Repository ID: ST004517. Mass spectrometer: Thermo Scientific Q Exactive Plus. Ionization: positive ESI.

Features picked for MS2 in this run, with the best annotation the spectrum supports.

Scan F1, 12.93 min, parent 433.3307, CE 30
57.0341(57) (C3H5O+);59.0498(533) (C3H7O+);69.0341(59) (C4H5O+);69.0889(40);69.0921(33);81.0700(39);83.0494(28);85.0287(60) (C4H5O2+);85.0651(29);87.0442(25);89.0598(29);95.0855(60) (C7H11+);107.0856(122) (C8H11+);108.0888(57);112.9998(76);117.0910(136) (C6H13O2+);119.0856(1000) (C9H11+);120.0889(567);129.0544(40) (C6H9O3+);135.0805(302) (C9H11O+);136.0838(149);147.0650(33);169.0264(78);175.1327(30);282.1408(58);397.3112(56) (C27H41O2+);415.3244(96);416.2135(176)
Assignment: The ion is C27H45O4+. (p = 0.91)

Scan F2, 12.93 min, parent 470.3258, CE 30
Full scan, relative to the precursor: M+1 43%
55.0549(28);57.0342(70) (C3H5O+);59.0498(486) (C3H7O+);60.0813(65) (C3H10N+);67.0549(123) (C5H7+);69.0702(38);79.0546(94) (C6H7+);81.0702(92) (C6H9+);85.0286(1000) (C4H5O2+);89.0598(69);91.0543(106) (C7H7+);93.0699(79) (C7H9+);95.0855(66) (C7H11+);101.0597(133) (C5H9O2+);105.0700(63) (C8H9+);107.0856(38);109.1010(37);117.0694(41) (C9H9+);117.0910(72) (C6H13O2+);119.0855(32);121.1006(29);131.0855(38);133.0858(49);133.1015(28);175.1331(33);183.0654(26);411.2543(25);470.3264(651) (C29H44NO4+ precursor)
Assignment: The ion is C29H44NO4+. Likely class: Fatty Acyls. (p = 0.99)

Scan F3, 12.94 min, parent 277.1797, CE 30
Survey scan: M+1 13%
67.0548(30);69.0705(35);81.0701(163) (C6H9+);93.0701(43) (C7H9+);95.0853(56) (C7H11+);107.0855(43) (C8H11+);109.0648(80) (C7H9O+);109.1014(26);111.0440(123) (C6H7O2+);119.0856(30);121.1013(30);125.0597(24);133.1010(35);135.1168(63) (C10H15+);137.0596(1000) (C8H9O2+);138.0633(29);147.1168(48) (C11H15+);149.0961(31);151.0758(28);161.0959(49) (C11H13O+);163.1120(25);165.0907(23);175.1118(41) (C12H15O+);179.1065(27);203.1799(44) (C15H23+);231.1740(80) (C16H23O+);249.1847(52) (C16H25O2+);277.1797(135) (C17H25O3+ precursor)
Assignment: The ion is C17H25O3+. (p = 1.00)

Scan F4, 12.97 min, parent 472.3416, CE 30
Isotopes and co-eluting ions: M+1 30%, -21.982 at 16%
55.0548(32) (C4H7+);59.0497(56) (C3H7O+);60.0814(167) (C3H10N+);67.0548(190) (C5H7+);69.0704(27);79.0546(137) (C6H7+);81.0701(135) (C6H9+);85.0285(690) (C4H5O2+);89.0599(29);91.0542(119) (C7H7+);93.0698(133) (C7H9+);95.0854(119) (C7H11+);101.0596(30) (C5H9O2+);105.0697(61) (C8H9+);107.0856(80) (C8H11+);109.1009(44) (C8H13+);117.0697(35) (C9H9+);119.0855(61) (C9H11+);121.1011(36) (C9H13+);131.0852(38) (C10H11+);133.1009(57);135.1169(23);144.1021(47) (C7H14NO2+);147.1169(30) (C11H15+);159.1167(25);161.1325(29) (C12H17+);193.0489(40) (C10H9O4+);472.3417(1000) (C29H46NO4+ precursor)
Assignment: The ion is C29H46NO4+. Likely class: Fatty Acyls. (p = 1.00)

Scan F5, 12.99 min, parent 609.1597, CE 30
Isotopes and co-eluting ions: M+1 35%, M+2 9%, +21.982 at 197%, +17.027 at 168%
59.0497(86) (C3H7O+);89.0598(40);101.0596(36);117.0909(22);149.0233(202) (C8H5O3+);163.0388(641) (C9H7O3+);164.0421(24);193.0494(343) (C10H9O4+);207.0651(1000) (C11H11O4+);208.0684(58);237.0757(608) (C12H13O5+);238.0789(32);341.0651(36);357.2775(39);359.0758(24);373.0919(29);385.0919(103) (C20H17O8+);399.1073(237) (C21H19O8+);400.1112(24);429.1178(317) (C22H21O9+);430.1208(32);547.1222(28);577.1337(49) (C30H25O12+);591.1492(194) (C31H27O12+);592.1517(31)
Assignment: Ion C31H29O13+, likely [M+H]+ of C31H28O13; structure open. (p = 0.97)
